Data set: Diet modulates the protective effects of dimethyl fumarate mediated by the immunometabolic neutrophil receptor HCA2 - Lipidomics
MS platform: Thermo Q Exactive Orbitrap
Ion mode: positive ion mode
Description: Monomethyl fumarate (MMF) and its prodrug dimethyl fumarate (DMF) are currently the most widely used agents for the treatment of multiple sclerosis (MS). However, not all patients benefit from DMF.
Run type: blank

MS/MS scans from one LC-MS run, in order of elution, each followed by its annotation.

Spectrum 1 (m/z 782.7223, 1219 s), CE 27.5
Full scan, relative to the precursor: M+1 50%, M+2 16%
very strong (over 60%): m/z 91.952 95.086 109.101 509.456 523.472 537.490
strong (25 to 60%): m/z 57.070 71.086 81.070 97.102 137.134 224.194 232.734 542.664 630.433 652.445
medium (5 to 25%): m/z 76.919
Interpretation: Level 3: TG 45:0 | C48H92O6 | [M+NH4]+. Sum composition; the individual chains are not resolved.
Peak assignments: 537.490: C34H65O4+; 523.472: C33H63O4+; 509.456: C32H61O4+; 137.134: C10H17+; 109.101: C8H13+; 97.102: C7H13+; 95.086: C7H11+; 81.070: C6H9+; 71.086: C5H11+; 57.070: C4H9+

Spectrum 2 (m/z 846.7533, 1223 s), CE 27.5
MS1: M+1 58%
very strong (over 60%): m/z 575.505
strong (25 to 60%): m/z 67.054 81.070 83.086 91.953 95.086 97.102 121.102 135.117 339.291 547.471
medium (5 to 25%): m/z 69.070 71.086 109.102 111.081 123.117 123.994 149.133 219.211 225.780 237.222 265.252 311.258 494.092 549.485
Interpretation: Level 3: TG 50:3 | C53H96O6 | [M+NH4]+.
Peak assignments: 575.505: C37H67O4+; 547.471: C35H63O4+; 339.291: C21H39O3+; 311.258: C19H35O3+; 265.252: C18H33O+; 237.222: C16H29O+; 219.211: C16H27+; 149.133: C11H17+; 135.117: C10H15+; 123.117: C9H15+; 121.102: C9H13+; 111.081: C7H11O+; 109.102: C8H13+; 97.102: C7H13+; 95.086: C7H11+; 83.086: C6H11+; 81.070: C6H9+; 71.086: C5H11+; 69.070: C5H9+; 67.054: C5H7+

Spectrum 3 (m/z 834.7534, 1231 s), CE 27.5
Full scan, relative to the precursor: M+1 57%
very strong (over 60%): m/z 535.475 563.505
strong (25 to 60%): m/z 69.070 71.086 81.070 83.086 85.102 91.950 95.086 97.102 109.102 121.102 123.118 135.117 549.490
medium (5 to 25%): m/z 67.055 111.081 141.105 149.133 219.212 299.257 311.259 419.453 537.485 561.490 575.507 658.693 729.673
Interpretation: Level 3: TG 49:2 | C52H96O6 | [M+NH4]+. Sum composition; the individual chains are not resolved.
Peak assignments: 729.673: C48H89O4+; 658.693: C45H88NO+; 575.507: C37H67O4+; 563.505: C36H67O4+; 561.490: C36H65O4+; 549.490: C35H65O4+; 537.485: C34H65O4+; 535.475: C34H63O4+; 311.259: C19H35O3+; 299.257: C18H35O3+; 219.212: C16H27+; 149.133: C11H17+; 135.117: C10H15+; 123.118: C9H15+; 121.102: C9H13+; 111.081: C7H11O+; 109.102: C8H13+; 97.102: C7H13+; 95.086: C7H11+; 85.102: C6H13+; 83.086: C6H11+; 81.070: C6H9+; 71.086: C5H11+; 69.070: C5H9+; 67.055: C5H7+
